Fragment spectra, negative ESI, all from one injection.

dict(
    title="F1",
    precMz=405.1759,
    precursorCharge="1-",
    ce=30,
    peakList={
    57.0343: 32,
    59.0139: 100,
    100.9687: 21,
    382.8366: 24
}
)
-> Composition C18H29O10-; not identified further. tR 383 s.
Peaks: 59.0139 = C2H3O2-; 57.0343 = C3H5O-

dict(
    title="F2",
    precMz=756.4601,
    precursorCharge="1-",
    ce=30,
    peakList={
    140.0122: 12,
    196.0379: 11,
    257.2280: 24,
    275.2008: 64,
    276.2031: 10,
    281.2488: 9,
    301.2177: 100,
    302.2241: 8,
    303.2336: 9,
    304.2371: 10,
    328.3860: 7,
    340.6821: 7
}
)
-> [M-H]- of PE 18:4_20:5, C43H68NO8P (rule-based lipid annotation). tR 386 s.
Peaks: 303.2336 = C20H31O2-; 301.2177 = C20H29O2-; 281.2488 = C18H33O2-; 275.2008 = C18H27O2-; 257.2280 = C19H29-; 196.0379 = C5H11NO5P-; 140.0122 = C2H7NO4P-

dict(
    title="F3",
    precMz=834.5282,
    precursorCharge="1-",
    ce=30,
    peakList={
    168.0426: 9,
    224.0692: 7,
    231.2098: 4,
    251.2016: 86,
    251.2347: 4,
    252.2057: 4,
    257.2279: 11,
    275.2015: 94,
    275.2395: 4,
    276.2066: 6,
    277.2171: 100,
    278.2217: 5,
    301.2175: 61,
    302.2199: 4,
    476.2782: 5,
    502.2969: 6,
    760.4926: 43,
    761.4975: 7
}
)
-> [M+CH3COO]- of PC 36:7, C44H74NO8P (rule-based lipid annotation). tR 387 s.
Peaks: 760.4926 = C43H71NO8P- loss of C3H6O2; 476.2782 = C23H43NO7P-; 301.2175 = C20H29O2-; 277.2171 = C18H29O2-; 275.2015 = C18H27O2-; 257.2279 = C19H29-; 251.2016 = C16H27O2-; 224.0692 = C7H15NO5P-; 168.0426 = C4H11NO4P-

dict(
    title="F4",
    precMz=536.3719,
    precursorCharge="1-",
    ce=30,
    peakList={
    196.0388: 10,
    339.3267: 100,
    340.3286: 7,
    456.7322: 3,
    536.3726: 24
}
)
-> Level 3: LPE 22:0 | C27H56NO7P | [M-H]-. tR 389 s.
Peaks: 536.3726 = C27H55NO7P- precursor; 339.3267 = C22H43O2-; 196.0388 = C5H11NO5P-

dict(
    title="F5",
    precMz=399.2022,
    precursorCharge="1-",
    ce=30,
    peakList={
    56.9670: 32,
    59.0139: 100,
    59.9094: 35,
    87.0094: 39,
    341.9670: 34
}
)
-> Composition C20H31O8-; not identified further. tR 391 s.
Peaks: 87.0094 = C3H3O3-; 59.0139 = C2H3O2-

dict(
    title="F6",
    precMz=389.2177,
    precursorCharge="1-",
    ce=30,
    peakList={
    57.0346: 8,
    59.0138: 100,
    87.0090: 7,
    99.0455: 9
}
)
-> Composition C19H33O8-; not identified further. tR 391 s.
Peaks: 99.0455 = C5H7O2-; 87.0090 = C3H3O3-; 59.0138 = C2H3O2-; 57.0346 = C3H5O-

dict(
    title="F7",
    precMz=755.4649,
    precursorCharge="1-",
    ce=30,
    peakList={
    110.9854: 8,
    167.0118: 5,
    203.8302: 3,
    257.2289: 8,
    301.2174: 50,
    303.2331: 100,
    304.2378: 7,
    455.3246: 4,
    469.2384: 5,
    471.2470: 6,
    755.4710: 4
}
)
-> C44H68O8P-; most likely C44H69O8P as [M-H]-. No structure assigned. Class: Glycerophospholipids. tR 394 s.
Candidates for C44H69O8P [M-H]-, with the chance of each: CCC=CCC=CCC=CCC=CCC=CCCCC(=O)OC(COC(=O)CCCC=CCC=CCC=CCC=CCCCCC)COP(=O)(O)OC (in silico): 0.15; not listed: 0.85
Peaks: 755.4710 = C44H68O8P- precursor; 303.2331 = C20H31O2-; 301.2174 = C20H29O2-; 167.0118 = C4H8O5P-; 110.9854 = CH4O4P-

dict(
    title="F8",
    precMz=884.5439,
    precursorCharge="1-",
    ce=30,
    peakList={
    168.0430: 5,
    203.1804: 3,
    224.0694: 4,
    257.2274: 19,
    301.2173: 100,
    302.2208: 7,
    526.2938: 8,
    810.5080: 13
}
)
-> Lipid: PC 20:5_20:5 (C48H76NO8P, [M+CH3COO]-). tR 398 s.
Peaks: 810.5080 = C47H73NO8P- loss of C3H6O2; 526.2938 = C27H45NO7P-; 301.2173 = C20H29O2-; 257.2274 = C19H29-; 168.0430 = C4H11NO4P-

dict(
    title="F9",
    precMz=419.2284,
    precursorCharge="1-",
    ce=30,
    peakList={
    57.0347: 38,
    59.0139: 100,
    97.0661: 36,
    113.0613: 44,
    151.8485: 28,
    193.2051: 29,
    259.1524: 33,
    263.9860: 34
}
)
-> Composition C20H35O9-; not identified further. tR 398 s.
Peaks: 113.0613 = C6H9O2-; 97.0661 = C6H9O-; 59.0139 = C2H3O2-; 57.0347 = C3H5O-

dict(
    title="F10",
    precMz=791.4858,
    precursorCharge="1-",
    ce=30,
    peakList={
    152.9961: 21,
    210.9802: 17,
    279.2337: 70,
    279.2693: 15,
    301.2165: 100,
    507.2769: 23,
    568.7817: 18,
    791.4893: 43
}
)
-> PG 18:2_20:5, C44H73O10P, [M-H]-; phosphatidylglycerol (or its isomer BMP) by its class-specific fragments. Chain lengths come from the fragments; sn-positions and double-bond positions are open. tR 402 s.
Peaks: 791.4893 = C44H72O10P- precursor; 301.2165 = C20H29O2-; 279.2693 = C19H35O-; 279.2337 = C18H31O2-; 152.9961 = C3H6O5P-

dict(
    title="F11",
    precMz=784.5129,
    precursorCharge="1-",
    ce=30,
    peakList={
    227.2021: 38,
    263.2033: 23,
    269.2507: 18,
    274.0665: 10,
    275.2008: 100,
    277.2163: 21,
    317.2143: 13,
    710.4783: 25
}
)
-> Head-group and chain ions give phosphatidylcholine: PC 14:0_18:4, C40H72NO8P, [M+CH3COO]-. tR 406 s.
Peaks: 710.4783 = C39H69NO8P- loss of C3H6O2; 317.2143 = C23H27N-•; 277.2163 = C18H29O2-; 275.2008 = C18H27O2-; 227.2021 = C14H27O2-

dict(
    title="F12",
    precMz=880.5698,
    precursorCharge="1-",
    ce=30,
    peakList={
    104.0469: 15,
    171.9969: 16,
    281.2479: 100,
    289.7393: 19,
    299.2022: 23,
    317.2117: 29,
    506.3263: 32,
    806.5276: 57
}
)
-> C48H83NO11P-; most likely C46H80NO9P as [M+CH3COO]-. No structure assigned. Class: Glycerophospholipids. tR 408 s.
Peaks: 506.3263 = C25H49NO7P-; 317.2117 = C20H29O3-; 299.2022 = C20H27O2-; 281.2479 = C18H33O2-

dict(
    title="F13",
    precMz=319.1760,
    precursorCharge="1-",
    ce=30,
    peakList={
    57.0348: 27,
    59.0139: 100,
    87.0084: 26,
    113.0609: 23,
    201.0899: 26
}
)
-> Best ion formula, uncertain: C15H27O7-. tR 409 s.
Peaks: 113.0609 = C6H9O2-; 87.0084 = C3H3O3-; 59.0139 = C2H3O2-; 57.0348 = C3H5O-

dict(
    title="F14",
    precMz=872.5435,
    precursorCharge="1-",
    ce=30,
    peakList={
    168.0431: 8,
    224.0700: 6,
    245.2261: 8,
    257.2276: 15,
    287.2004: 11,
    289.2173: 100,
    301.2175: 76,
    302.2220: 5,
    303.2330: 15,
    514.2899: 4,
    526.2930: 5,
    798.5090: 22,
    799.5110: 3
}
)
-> PC 19:4_20:5, C47H76NO8P, [M+CH3COO]-; phosphatidylcholine by its class-specific fragments. tR 414 s.
Peaks: 798.5090 = C46H73NO8P- loss of C3H6O2; 526.2930 = C27H45NO7P-; 303.2330 = C20H31O2-; 301.2175 = C20H29O2-; 289.2173 = C19H29O2-; 257.2276 = C19H29-; 224.0700 = C7H15NO5P-; 168.0431 = C4H11NO4P-

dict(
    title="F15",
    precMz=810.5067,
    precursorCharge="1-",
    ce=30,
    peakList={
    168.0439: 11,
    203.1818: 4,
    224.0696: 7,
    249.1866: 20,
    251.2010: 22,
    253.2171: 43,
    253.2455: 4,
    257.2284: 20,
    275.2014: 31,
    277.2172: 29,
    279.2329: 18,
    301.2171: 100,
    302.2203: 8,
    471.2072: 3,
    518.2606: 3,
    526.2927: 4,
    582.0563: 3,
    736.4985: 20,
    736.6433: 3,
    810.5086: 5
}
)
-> C47H73NO8P-; most likely C47H74NO8P as [M-H]-. No structure assigned. Class: Glycerophospholipids. tR 414 s.
Candidates for C47H74NO8P [M-H]-, with the chance of each: CCC=CCC=CCC=CCC=CCC=CCCCC(=O)OCC(COP(=O)(O)OCCN(C)C)OC(=O)CCCC=CCC=CCC=CCC=CCC=CCC: 0.30; CCC=CCC=CCC=CCC=CCC=CCC=CCCC(=O)OC(COC(=O)CCCCC=CCC=CCC=CCC=CCC)COP(=O)(O)OCCN(C)C: 0.05; CCC=CCC=CCC=CCC=CCC=CCC=CCCC(=O)OCC(COP(=O)(O)OCCN(C)C)OC(=O)CCCCC=CCC=CCC=CCC=CCC: 0.04; not listed: 0.61
Peaks: 810.5086 = C47H73NO8P- precursor; 526.2927 = C27H45NO7P-; 301.2171 = C20H29O2-; 279.2329 = C18H31O2-; 277.2172 = C18H29O2-; 275.2014 = C18H27O2-; 257.2284 = C19H29-; 253.2171 = C16H29O2-; 251.2010 = C16H27O2-; 249.1866 = C16H25O2-; 224.0696 = C7H15NO5P-; 168.0439 = C4H11NO4P-

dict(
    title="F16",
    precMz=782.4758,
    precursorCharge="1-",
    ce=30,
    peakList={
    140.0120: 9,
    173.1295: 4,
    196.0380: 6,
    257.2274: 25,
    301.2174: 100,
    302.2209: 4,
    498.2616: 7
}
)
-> Lipid: PE 20:5_20:5 (C45H70NO8P, [M-H]-). tR 416 s.
Peaks: 498.2616 = C25H41NO7P-; 301.2174 = C20H29O2-; 257.2274 = C19H29-; 196.0380 = C5H11NO5P-; 140.0120 = C2H7NO4P-

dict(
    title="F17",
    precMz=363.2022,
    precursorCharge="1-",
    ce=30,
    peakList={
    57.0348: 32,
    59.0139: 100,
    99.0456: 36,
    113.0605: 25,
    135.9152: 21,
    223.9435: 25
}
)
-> Composition C17H31O8-; not identified further. tR 421 s.
Peaks: 113.0605 = C6H9O2-; 99.0456 = C5H7O2-; 59.0139 = C2H3O2-; 57.0348 = C3H5O-

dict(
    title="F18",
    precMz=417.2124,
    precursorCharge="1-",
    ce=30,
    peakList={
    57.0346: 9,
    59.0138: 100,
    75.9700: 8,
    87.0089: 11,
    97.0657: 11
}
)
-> Composition C20H33O9-; not identified further. tR 422 s.
Peaks: 97.0657 = C6H9O-; 87.0089 = C3H3O3-; 59.0138 = C2H3O2-; 57.0346 = C3H5O-

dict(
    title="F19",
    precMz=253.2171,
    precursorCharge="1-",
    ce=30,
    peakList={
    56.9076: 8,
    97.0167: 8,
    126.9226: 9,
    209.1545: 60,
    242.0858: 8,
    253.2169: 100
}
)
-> Composition C16H29O2-; not identified further. tR 422 s.
Peaks: 253.2169 = C16H29O2- precursor; 209.1545 = C13H21O2- loss of C3H8

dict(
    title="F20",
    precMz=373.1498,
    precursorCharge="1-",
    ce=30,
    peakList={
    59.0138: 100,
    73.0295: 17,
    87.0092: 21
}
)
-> Composition C17H25O9-; not identified further. tR 423 s.
Peaks: 87.0092 = C3H3O3-; 73.0295 = C3H5O2-; 59.0138 = C2H3O2-

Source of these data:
Acquired on: Thermo Orbitrap ID-X Tribrid
Study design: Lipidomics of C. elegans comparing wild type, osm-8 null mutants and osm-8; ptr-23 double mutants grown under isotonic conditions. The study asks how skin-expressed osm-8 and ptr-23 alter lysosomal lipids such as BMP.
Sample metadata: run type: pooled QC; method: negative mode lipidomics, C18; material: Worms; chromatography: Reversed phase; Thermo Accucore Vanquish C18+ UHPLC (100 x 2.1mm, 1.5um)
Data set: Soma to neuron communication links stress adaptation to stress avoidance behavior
